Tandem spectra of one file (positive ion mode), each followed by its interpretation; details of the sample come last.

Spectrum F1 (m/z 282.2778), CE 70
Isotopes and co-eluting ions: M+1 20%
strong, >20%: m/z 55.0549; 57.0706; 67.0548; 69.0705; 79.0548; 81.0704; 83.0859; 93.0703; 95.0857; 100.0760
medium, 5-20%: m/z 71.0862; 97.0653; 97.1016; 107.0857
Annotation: Ion formula C18H36NO+; adduct and structure open. Likely class: Fatty Acyls. Retention time: 170 s.
Fragment ions: m/z 55.0549 C4H7+; m/z 57.0706 C4H9+; m/z 67.0548 C5H7+; m/z 69.0705 C5H9+; m/z 71.0862 C5H11+; m/z 79.0548 C6H7+; m/z 81.0704 C6H9+; m/z 83.0859 C6H11+; m/z 93.0703 C7H9+; m/z 95.0857 C7H11+; m/z 97.0653 C6H9O+; m/z 97.1016 C7H13+; m/z 100.0760 C5H10NO+; m/z 107.0857 C8H11+

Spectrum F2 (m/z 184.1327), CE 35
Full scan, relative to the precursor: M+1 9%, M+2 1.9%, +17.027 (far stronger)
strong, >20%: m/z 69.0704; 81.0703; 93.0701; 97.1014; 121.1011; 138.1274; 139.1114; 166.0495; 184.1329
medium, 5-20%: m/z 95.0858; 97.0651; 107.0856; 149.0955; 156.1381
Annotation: Ion formula C10H18NO2+; adduct and structure open. Retention time: 146 s.
Fragment ions: m/z 69.0704 C5H9+; m/z 81.0703 C6H9+; m/z 93.0701 C7H9+ loss of C3H9NO2; m/z 95.0858 C7H11+ loss of C3H7NO2; m/z 97.0651 C6H9O+ loss of C4H9NO; m/z 97.1014 C7H13+ loss of C3H5NO2; m/z 107.0856 C8H11+ loss of C2H7NO2; m/z 121.1011 C9H13+ loss of CH5NO2; m/z 138.1274 C9H16N+ loss of CH2O2; m/z 139.1114 C9H15O+ loss of CH3NO; m/z 149.0955 C10H13O+ loss of H2O + NH3; m/z 156.1381 C9H18NO+ loss of CO; m/z 184.1329 C10H18NO2+ (precursor)

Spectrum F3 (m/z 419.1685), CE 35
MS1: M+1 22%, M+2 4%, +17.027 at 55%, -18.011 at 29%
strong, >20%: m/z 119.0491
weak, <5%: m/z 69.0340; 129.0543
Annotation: Ion formula C22H27O8+; adduct and structure open. Likely class: Benzene and substituted derivatives. Retention time: 102 s.
Candidates for C22H26O8 [M+H]+, with the chance of each: Cc1ccc(C(=O)OCC(O)C(O)C(O)C(O)COC(=O)c2ccc(C)cc2)cc1 (in silico) (14%); not listed (86%)
Fragment ions: m/z 119.0491 C8H7O+

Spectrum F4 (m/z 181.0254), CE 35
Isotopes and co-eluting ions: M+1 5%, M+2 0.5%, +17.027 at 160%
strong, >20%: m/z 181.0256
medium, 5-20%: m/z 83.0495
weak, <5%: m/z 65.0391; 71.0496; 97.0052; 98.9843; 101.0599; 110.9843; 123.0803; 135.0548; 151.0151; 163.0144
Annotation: Ion formula C5H10O5P+; adduct and structure open. Retention time: 134 s.
Candidates for C5H9O5P [M+H]+, with the chance of each: O=P12OCC(CO)(CO1)CO2 (31%); O=P1(O)OCC2(COC2)CO1 (in silico) (6%); not listed (63%)
Fragment ions: m/z 65.0391 C5H5+; m/z 71.0496 C4H7O+; m/z 83.0495 C5H7O+ loss of H3PO4; m/z 97.0052 CH6O3P+ loss of C4H4O2; m/z 98.9843 H4O4P+ loss of C5H6O; m/z 101.0599 C5H9O2+ loss of HPO3; m/z 110.9843 CH4O4P+ loss of C4H6O; m/z 151.0151 C4H8O4P+ loss of CH2O; m/z 163.0144 C5H8O4P+ loss of H2O; m/z 181.0256 C5H10O5P+ (precursor)

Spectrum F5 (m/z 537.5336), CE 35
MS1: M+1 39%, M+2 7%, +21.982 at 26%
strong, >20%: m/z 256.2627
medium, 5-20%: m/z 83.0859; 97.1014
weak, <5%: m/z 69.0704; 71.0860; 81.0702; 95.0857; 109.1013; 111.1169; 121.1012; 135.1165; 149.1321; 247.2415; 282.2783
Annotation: Ion formula C34H69N2O2+; adduct and structure open. Likely class: Fatty Acyls. Retention time: 125 s.
Fragment ions: m/z 83.0859 C6H11+; m/z 97.1014 C7H13+; m/z 256.2627 C16H34NO+

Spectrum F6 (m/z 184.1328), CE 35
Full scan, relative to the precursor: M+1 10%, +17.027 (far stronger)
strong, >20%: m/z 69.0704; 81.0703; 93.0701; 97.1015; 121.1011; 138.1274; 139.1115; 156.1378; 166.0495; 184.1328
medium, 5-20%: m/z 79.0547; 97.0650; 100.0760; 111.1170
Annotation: Ion formula C10H18NO2+; adduct and structure open. Retention time: 122 s.
Fragment ions: m/z 69.0704 C5H9+; m/z 79.0547 C6H7+; m/z 81.0703 C6H9+; m/z 93.0701 C7H9+ loss of C3H9NO2; m/z 97.0650 C6H9O+ loss of C4H9NO; m/z 97.1015 C7H13+ loss of C3H5NO2; m/z 100.0760 C5H10NO+ loss of C5H8O; m/z 111.1170 C8H15+ loss of C2H3NO2; m/z 121.1011 C9H13+ loss of CH5NO2; m/z 138.1274 C9H16N+ loss of CH2O2; m/z 139.1115 C9H15O+ loss of CH3NO; m/z 156.1378 C9H18NO+ loss of CO; m/z 184.1328 C10H18NO2+ (precursor)

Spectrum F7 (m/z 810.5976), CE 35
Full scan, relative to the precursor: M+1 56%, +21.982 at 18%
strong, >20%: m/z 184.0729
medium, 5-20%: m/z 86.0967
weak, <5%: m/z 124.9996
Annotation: [M+H]+ of PC 38:4, C46H84NO8P (rule-based lipid annotation). Retention time: 108 s.
Fragment ions: m/z 86.0967 C5H12N+; m/z 124.9996 C2H6O4P+; m/z 184.0729 C5H15NO4P+

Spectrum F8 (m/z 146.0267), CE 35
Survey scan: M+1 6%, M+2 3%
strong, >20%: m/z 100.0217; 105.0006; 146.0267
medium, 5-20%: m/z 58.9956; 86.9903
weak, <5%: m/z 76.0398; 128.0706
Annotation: Ion formula C5H8NO2S+; adduct and structure open. Likely class: Carboxylic acids and derivatives. Retention time: 177 s.
Fragment ions: m/z 58.9956 C2H3S+ loss of C3H5NO2; m/z 86.9903 C3H3OS+ loss of C2H5NO; m/z 100.0217 C4H6NS+ loss of CH2O2; m/z 105.0006 C3H5O2S+ loss of C2H3N; m/z 146.0267 C5H8NO2S+ (precursor)

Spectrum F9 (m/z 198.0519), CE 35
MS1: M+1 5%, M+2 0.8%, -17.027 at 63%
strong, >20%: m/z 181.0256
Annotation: Ion formula C5H13NO5P+; adduct and structure open. Likely class: Organic phosphoric acids and derivatives. Retention time: 134 s.
Candidates for C5H9O5P [M+NH4]+, with the chance of each: O=P12OCC(CO)(CO1)CO2 (27%); not listed (73%)
Fragment ions: m/z 181.0256 C5H10O5P+ loss of NH3

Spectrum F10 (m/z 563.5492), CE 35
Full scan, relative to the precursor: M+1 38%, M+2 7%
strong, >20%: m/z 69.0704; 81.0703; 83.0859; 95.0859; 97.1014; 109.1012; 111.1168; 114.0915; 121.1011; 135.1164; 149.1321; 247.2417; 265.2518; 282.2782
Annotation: Ion formula C36H71N2O2+; adduct and structure open. Likely class: Fatty Acyls. Retention time: 176 s.
Fragment ions: m/z 69.0704 C5H9+; m/z 81.0703 C6H9+; m/z 83.0859 C6H11+; m/z 95.0859 C7H11+; m/z 97.1014 C7H13+; m/z 109.1012 C8H13+; m/z 111.1168 C8H15+; m/z 114.0915 C6H12NO+; m/z 121.1011 C9H13+; m/z 135.1164 C10H15+; m/z 149.1321 C11H17+; m/z 247.2417 C18H31+; m/z 265.2518 C18H33O+; m/z 282.2782 C18H36NO+

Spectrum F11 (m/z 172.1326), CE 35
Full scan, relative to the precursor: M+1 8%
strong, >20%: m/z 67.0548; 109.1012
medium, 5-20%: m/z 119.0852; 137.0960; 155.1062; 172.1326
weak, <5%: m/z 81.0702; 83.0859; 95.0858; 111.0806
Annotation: C9H18NO2+; most likely C9H14O2 as [M+NH4]+. No structure assigned. Retention time: 111 s.
Fragment ions: m/z 67.0548 C5H7+; m/z 95.0858 C7H11+ loss of C2H7NO2; m/z 109.1012 C8H13+ loss of CH5NO2; m/z 119.0852 C9H11+ loss of 2 H2O + NH3; m/z 137.0960 C9H13O+ loss of H2O + NH3; m/z 155.1062 C9H15O2+ loss of NH3; m/z 172.1326 C9H18NO2+ (precursor)

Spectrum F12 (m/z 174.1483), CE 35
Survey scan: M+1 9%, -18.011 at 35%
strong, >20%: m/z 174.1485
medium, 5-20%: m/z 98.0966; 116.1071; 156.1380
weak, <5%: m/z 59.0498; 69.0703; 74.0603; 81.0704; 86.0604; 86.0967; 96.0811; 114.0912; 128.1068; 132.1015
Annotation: Ion formula C9H20NO2+; adduct and structure open. Retention time: 122 s.
Fragment ions: m/z 59.0498 C3H7O+; m/z 69.0703 C5H9+; m/z 74.0603 C3H8NO+; m/z 81.0704 C6H9+ loss of C3H11NO2; m/z 86.0604 C4H8NO+ loss of C5H12O; m/z 86.0967 C5H12N+ loss of C4H8O2; m/z 96.0811 C6H10N+ loss of C3H10O2; m/z 98.0966 C6H12N+ loss of C3H8O2; m/z 114.0912 C6H12NO+ loss of C3H8O; m/z 116.1071 C6H14NO+ loss of C3H6O; m/z 128.1068 C7H14NO+ loss of C2H6O; m/z 132.1015 C6H14NO2+ loss of C3H6; m/z 156.1380 C9H18NO+ loss of H2O; m/z 174.1485 C9H20NO2+ (precursor)

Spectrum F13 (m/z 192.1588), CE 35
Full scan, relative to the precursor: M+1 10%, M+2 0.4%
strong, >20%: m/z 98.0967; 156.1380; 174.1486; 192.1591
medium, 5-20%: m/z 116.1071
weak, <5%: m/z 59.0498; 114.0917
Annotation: [M+H]+ of Triisopropanolamine (C9H21NO3); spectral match. CC(O)CN(CC(C)O)CC(C)O No standard was run, so an isomer is possible. Retention time: 119 s.
Fragment ions: m/z 59.0498 C3H7O+; m/z 98.0967 C6H12N+ loss of C3H10O3; m/z 114.0917 C6H12NO+ loss of C3H10O2; m/z 116.1071 C6H14NO+ loss of C3H8O2; m/z 156.1380 C9H18NO+ loss of 2 H2O; m/z 174.1486 C9H20NO2+ loss of H2O; m/z 192.1591 C9H22NO3+ (precursor)

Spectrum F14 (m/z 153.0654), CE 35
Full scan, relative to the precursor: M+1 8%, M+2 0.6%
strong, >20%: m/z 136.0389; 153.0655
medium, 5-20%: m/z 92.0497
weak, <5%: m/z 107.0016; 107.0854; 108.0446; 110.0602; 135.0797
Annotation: C7H9N2O2+; most likely C7H8N2O2 as [M+H]+. No structure assigned. Likely class: Pyridines and derivatives. Retention time: 152 s.
Candidates for C7H8N2O2 [M+H]+, with the chance of each: N1-Methyl-4-pyridone-3-carboxamide, Cn1ccc(=O)c(C(N)=O)c1 (44%); 5-methyl-4-oxo-3H-pyridine-3-carboxamide, CC1=CN=CC(C(N)=O)C1=O (9%); 3-Amino-4-hydroxybenzamide, NC(=O)c1ccc(O)c(N)c1 (4%); 6-methyl-4-oxo-1H-pyridine-3-carboxamide, Cc1cc(=O)c(C(N)=O)c[nH]1 (3%); 5-amino-2-hydroxybenzamide, NC(=O)c1cc(N)ccc1O (3%); not listed (37%)
Fragment ions: m/z 92.0497 C6H6N+ loss of CH3NO2; m/z 108.0446 C6H6NO+ loss of CH3NO; m/z 110.0602 C6H8NO+ loss of HNCO; m/z 136.0389 C7H6NO2+ loss of NH3; m/z 153.0655 C7H9N2O2+ (precursor)

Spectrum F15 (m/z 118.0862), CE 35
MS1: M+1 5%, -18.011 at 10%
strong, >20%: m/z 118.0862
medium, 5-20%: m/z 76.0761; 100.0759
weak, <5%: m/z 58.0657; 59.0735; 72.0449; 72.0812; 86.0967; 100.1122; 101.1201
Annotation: Ion formula C5H12NO2+; adduct and structure open. Retention time: 183 s.
Fragment ions: m/z 58.0657 C3H8N+ loss of C2H4O2; m/z 72.0449 C3H6NO+ loss of C2H6O; m/z 72.0812 C4H10N+ loss of CH2O2; m/z 76.0761 C3H10NO+ loss of C2H2O; m/z 100.0759 C5H10NO+ loss of H2O; m/z 118.0862 C5H12NO2+ (precursor)

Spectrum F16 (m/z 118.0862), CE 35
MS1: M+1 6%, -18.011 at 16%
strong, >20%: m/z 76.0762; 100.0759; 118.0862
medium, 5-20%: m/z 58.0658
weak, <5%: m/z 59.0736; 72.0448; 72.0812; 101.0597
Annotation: Ion formula C5H12NO2+; adduct and structure open. Retention time: 158 s.
Fragment ions: m/z 58.0658 C3H8N+ loss of C2H4O2; m/z 72.0448 C3H6NO+ loss of C2H6O; m/z 72.0812 C4H10N+ loss of CH2O2; m/z 76.0762 C3H10NO+ loss of C2H2O; m/z 100.0759 C5H10NO+ loss of H2O; m/z 101.0597 C5H9O2+ loss of NH3; m/z 118.0862 C5H12NO2+ (precursor)

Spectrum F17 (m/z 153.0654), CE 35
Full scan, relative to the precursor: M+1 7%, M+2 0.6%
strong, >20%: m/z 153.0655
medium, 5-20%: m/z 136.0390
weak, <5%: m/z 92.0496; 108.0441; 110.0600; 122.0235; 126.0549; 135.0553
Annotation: [M+H]+ of C7H8N2O2: N1-Methyl-2-pyridone-5-carboxamide, Cn1cc(C(N)=O)ccc1=O. Likely class: Pyridines and derivatives. Retention time: 173 s.
Candidates for C7H8N2O2 [M+H]+, with the chance of each: N1-Methyl-2-pyridone-5-carboxamide, Cn1cc(C(N)=O)ccc1=O (95%); not listed (5%)
Fragment ions: m/z 92.0496 C6H6N+ loss of CH3NO2; m/z 108.0441 C6H6NO+ loss of CH3NO; m/z 110.0600 C6H8NO+ loss of HNCO; m/z 122.0235 C6H4NO2+ loss of CH5N; m/z 126.0549 C6H8NO2+ loss of HCN; m/z 135.0553 C7H7N2O+ loss of H2O; m/z 136.0390 C7H6NO2+ loss of NH3; m/z 153.0655 C7H9N2O2+ (precursor)

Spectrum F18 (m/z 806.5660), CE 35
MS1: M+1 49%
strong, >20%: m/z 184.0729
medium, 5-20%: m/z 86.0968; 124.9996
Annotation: Lipid: PC 38:6 (C46H80NO8P, [M+H]+). Only the total of carbons and double bonds is known. Retention time: 111 s.
Fragment ions: m/z 86.0968 C5H12N+; m/z 124.9996 C2H6O4P+; m/z 184.0729 C5H15NO4P+

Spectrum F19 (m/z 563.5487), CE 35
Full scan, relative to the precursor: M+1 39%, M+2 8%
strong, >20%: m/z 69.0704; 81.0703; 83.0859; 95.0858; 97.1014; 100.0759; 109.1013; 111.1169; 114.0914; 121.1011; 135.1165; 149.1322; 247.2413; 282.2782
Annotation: Ion formula C36H71N2O2+; adduct and structure open. Retention time: 113 s.
Fragment ions: m/z 69.0704 C5H9+; m/z 81.0703 C6H9+; m/z 83.0859 C6H11+; m/z 95.0858 C7H11+; m/z 97.1014 C7H13+; m/z 100.0759 C5H10NO+; m/z 109.1013 C8H13+; m/z 111.1169 C8H15+; m/z 114.0914 C6H12NO+; m/z 121.1011 C9H13+; m/z 135.1165 C10H15+; m/z 149.1322 C11H17+; m/z 247.2413 C18H31+; m/z 282.2782 C18H36NO+

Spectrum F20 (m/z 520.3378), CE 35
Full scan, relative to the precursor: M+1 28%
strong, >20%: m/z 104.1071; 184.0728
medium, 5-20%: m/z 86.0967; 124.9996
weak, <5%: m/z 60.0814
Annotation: Lipid: LPC 18:2 (C26H50NO7P, [M+H]+). The chain is known only by its carbons and double bonds. Retention time: 102 s.
Fragment ions: m/z 86.0967 C5H12N+; m/z 104.1071 C5H14NO+; m/z 124.9996 C2H6O4P+; m/z 184.0728 C5H15NO4P+

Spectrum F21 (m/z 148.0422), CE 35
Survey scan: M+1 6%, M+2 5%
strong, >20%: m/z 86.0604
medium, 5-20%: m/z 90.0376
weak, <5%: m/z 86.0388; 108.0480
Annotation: Ion formula C5H10NO2S+; adduct and structure open. Retention time: 152 s.
Fragment ions: m/z 86.0604 C4H8NO+ loss of CH2OS; m/z 90.0376 C3H8NS+ loss of C2H2O2

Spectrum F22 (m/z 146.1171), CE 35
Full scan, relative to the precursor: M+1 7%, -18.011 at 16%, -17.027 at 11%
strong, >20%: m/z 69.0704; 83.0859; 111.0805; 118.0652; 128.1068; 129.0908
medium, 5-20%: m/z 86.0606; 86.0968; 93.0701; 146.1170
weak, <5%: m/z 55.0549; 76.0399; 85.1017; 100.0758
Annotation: Ion formula C7H16NO2+; adduct and structure open. Retention time: 143 s.
Fragment ions: m/z 69.0704 C5H9+ loss of C2H7NO2; m/z 76.0399 C2H6NO2+ loss of C5H10; m/z 83.0859 C6H11+ loss of CH5NO2; m/z 85.1017 C6H13+ loss of CH3NO2; m/z 86.0606 C4H8NO+ loss of C3H8O; m/z 86.0968 C5H12N+ loss of C2H4O2; m/z 93.0701 C7H9+ loss of 2 H2O + NH3; m/z 111.0805 C7H11O+ loss of H2O + NH3; m/z 128.1068 C7H14NO+ loss of H2O; m/z 129.0908 C7H13O2+ loss of NH3; m/z 146.1170 C7H16NO2+ (precursor)

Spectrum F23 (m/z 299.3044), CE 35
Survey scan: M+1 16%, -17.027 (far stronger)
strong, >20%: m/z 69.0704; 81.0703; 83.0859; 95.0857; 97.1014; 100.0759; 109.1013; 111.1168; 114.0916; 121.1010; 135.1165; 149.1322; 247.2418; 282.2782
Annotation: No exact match. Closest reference: FA 18:1 amide ([M+H]+ 282.2791), shifted by +17.0265 (+H3N). Ion formula C18H39N2O+. Most simply ammonia added, most simply the ammonium adduct of the same compound, position undetermined. Retention time: 119 s.
Fragment ions: m/z 69.0704 C5H9+; m/z 81.0703 C6H9+; m/z 83.0859 C6H11+; m/z 95.0857 C7H11+; m/z 97.1014 C7H13+; m/z 100.0759 C5H10NO+; m/z 109.1013 C8H13+; m/z 111.1168 C8H15+; m/z 114.0916 C6H12NO+; m/z 121.1010 C9H13+; m/z 135.1165 C10H15+; m/z 149.1322 C11H17+; m/z 282.2782 C18H36NO+ loss of NH3

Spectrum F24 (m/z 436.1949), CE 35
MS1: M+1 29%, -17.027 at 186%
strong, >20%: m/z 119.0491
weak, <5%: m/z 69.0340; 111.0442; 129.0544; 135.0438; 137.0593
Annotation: C22H30NO8+; most likely C22H26O8 as [M+NH4]+. No structure assigned. Likely class: Benzene and substituted derivatives. Retention time: 105 s.
Fragment ions: m/z 119.0491 C8H7O+

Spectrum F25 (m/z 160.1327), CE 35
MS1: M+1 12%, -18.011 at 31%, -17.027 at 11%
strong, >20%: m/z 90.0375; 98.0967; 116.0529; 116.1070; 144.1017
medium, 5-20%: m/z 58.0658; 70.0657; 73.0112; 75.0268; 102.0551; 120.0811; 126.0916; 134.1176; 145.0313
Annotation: Ion formula C8H18NO2+; adduct and structure open. Retention time: 152 s.
Fragment ions: m/z 58.0658 C3H8N+; m/z 70.0657 C4H8N+ loss of C4H10O2; m/z 98.0967 C6H12N+ loss of C2H6O2; m/z 102.0551 C4H8NO2+ loss of C4H10; m/z 116.1070 C6H14NO+ loss of C2H4O; m/z 126.0916 C7H12NO+ loss of CH6O; m/z 134.1176 C6H16NO2+ loss of C2H2; m/z 144.1017 C7H14NO2+ loss of CH4

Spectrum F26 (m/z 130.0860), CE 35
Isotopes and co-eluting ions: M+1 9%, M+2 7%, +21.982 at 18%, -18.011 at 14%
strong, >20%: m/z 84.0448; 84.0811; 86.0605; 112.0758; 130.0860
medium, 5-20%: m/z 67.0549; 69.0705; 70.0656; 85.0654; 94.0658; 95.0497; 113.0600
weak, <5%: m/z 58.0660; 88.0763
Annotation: C6H12NO2+; most likely C6H11NO2 as [M+H]+. No structure assigned. Retention time: 161 s.
Fragment ions: m/z 58.0660 C3H8N+ loss of C3H4O2; m/z 67.0549 C5H7+ loss of CH5NO2; m/z 69.0705 C5H9+ loss of CH3NO2; m/z 70.0656 C4H8N+ loss of C2H4O2; m/z 84.0448 C4H6NO+ loss of C2H6O; m/z 84.0811 C5H10N+ loss of CH2O2; m/z 85.0654 C5H9O+ loss of CH3NO; m/z 86.0605 C4H8NO+ loss of C2H4O; m/z 88.0763 C4H10NO+ loss of C2H2O; m/z 94.0658 C6H8N+ loss of 2 H2O; m/z 95.0497 C6H7O+ loss of H2O + NH3; m/z 112.0758 C6H10NO+ loss of H2O; m/z 113.0600 C6H9O2+ loss of NH3; m/z 130.0860 C6H12NO2+ (precursor)

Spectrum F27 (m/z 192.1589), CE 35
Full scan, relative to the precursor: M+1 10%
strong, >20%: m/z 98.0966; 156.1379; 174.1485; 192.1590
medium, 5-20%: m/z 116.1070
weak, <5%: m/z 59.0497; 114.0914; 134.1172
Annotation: C9H21NO3, seen as [M+H]+. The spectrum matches Triisopropanolamine, CC(O)CN(CC(C)O)CC(C)O (MSI level 2). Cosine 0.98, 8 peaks. Retention time: 143 s.
Fragment ions: m/z 59.0497 C3H7O+; m/z 98.0966 C6H12N+ loss of C3H10O3; m/z 114.0914 C6H12NO+ loss of C3H10O2; m/z 116.1070 C6H14NO+ loss of C3H8O2; m/z 156.1379 C9H18NO+ loss of 2 H2O; m/z 174.1485 C9H20NO2+ loss of H2O; m/z 192.1590 C9H22NO3+ (precursor)

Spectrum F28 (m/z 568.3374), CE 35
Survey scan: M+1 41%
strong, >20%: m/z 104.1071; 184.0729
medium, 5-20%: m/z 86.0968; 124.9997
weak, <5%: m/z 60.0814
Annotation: [M+H]+ of LPC 22:6, C30H50NO7P (rule-based lipid annotation). Retention time: 105 s.
Fragment ions: m/z 86.0968 C5H12N+; m/z 104.1071 C5H14NO+; m/z 124.9997 C2H6O4P+; m/z 184.0729 C5H15NO4P+

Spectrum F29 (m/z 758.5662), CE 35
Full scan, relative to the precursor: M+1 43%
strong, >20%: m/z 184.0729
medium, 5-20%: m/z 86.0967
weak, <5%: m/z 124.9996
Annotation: Level 3: PC 34:2 | C42H80NO8P | [M+H]+. Only the total of carbons and double bonds is known. Retention time: 108 s.
Fragment ions: m/z 86.0967 C5H12N+; m/z 124.9996 C2H6O4P+; m/z 184.0729 C5H15NO4P+

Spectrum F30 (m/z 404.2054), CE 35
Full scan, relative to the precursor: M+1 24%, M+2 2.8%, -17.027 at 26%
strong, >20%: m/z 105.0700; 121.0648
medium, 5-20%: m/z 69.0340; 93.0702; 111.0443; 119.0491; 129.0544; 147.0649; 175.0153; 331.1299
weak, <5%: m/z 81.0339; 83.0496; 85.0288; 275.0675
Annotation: Ion formula C22H30NO6+; adduct and structure open. Retention time: 117 s.
Fragment ions: m/z 69.0340 C4H5O+; m/z 83.0496 C5H7O+; m/z 93.0702 C7H9+; m/z 105.0700 C8H9+; m/z 111.0443 C6H7O2+; m/z 119.0491 C8H7O+; m/z 121.0648 C8H9O+; m/z 129.0544 C6H9O3+; m/z 147.0649 C6H11O4+

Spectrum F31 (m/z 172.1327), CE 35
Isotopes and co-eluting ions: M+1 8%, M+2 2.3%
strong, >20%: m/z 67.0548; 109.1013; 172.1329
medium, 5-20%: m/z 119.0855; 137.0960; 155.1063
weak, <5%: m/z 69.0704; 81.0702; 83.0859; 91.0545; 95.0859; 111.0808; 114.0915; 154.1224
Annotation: Level 3: related to FA 9:2, with +H3N (+17.0265 Da). That gives C9H18NO2+. Probably ammonia added, most simply the ammonium adduct of the same compound; the site is not known. The scaffold is a hypothesis. Retention time: 140 s.
Fragment ions: m/z 67.0548 C5H7+; m/z 69.0704 C5H9+; m/z 81.0702 C6H9+ loss of C3H9NO2; m/z 83.0859 C6H11+ loss of C3H7NO2; m/z 91.0545 C7H7+ loss of C2H11NO2; m/z 95.0859 C7H11+ loss of C2H7NO2; m/z 109.1013 C8H13+ loss of CH5NO2; m/z 111.0808 C7H11O+ loss of C2H7NO; m/z 114.0915 C6H12NO+ loss of C3H6O; m/z 119.0855 C9H11+ loss of 2 H2O + NH3; m/z 137.0960 C9H13O+ loss of H2O + NH3; m/z 154.1224 C9H16NO+ loss of H2O; m/z 155.1063 C9H15O2+ loss of NH3; m/z 172.1329 C9H18NO2+ (precursor)

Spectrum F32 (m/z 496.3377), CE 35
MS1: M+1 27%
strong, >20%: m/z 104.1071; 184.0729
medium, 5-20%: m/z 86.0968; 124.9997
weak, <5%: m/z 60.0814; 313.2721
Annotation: Lipid: LPC 16:0 (C24H50NO7P, [M+H]+). Retention time: 122 s.
Fragment ions: m/z 86.0968 C5H12N+; m/z 104.1071 C5H14NO+; m/z 124.9997 C2H6O4P+; m/z 184.0729 C5H15NO4P+

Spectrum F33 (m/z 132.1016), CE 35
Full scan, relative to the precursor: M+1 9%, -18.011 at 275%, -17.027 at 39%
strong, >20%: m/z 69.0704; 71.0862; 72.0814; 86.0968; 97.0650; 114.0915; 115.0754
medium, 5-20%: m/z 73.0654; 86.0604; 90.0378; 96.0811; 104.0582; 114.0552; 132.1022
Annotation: C6H14NO2+; most likely C6H13NO2 as [M+H]+. No structure assigned. Retention time: 149 s.
Candidates for C6H13NO2 [M+H]+, with the chance of each: 4-hydroxy-3-methylpentanamide, CC(O)C(C)CC(N)=O (7%); 2-hydroxy-3-methylpentanamide, CCC(C)C(O)C(N)=O (6%); not listed (87%)
Fragment ions: m/z 69.0704 C5H9+ loss of CH5NO2; m/z 71.0862 C5H11+ loss of CH3NO2; m/z 72.0814 C4H10N+ loss of C2H4O2; m/z 73.0654 C4H9O+ loss of C2H5NO; m/z 86.0604 C4H8NO+ loss of C2H6O; m/z 86.0968 C5H12N+ loss of CH2O2; m/z 96.0811 C6H10N+ loss of 2 H2O; m/z 97.0650 C6H9O+ loss of H2O + NH3; m/z 114.0915 C6H12NO+ loss of H2O; m/z 115.0754 C6H11O2+ loss of NH3; m/z 132.1022 C6H14NO2+ (precursor)

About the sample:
Organism or sample type: Mus musculus
Acquired on: Thermo Q Exactive Orbitrap
Time: embryonic day 18
Genotype: wild type dam
Material: maternal serum
Treatment: 13C-glucose infusion of dam for 3 hours
Health: normal pregnancy (euglycemic)
This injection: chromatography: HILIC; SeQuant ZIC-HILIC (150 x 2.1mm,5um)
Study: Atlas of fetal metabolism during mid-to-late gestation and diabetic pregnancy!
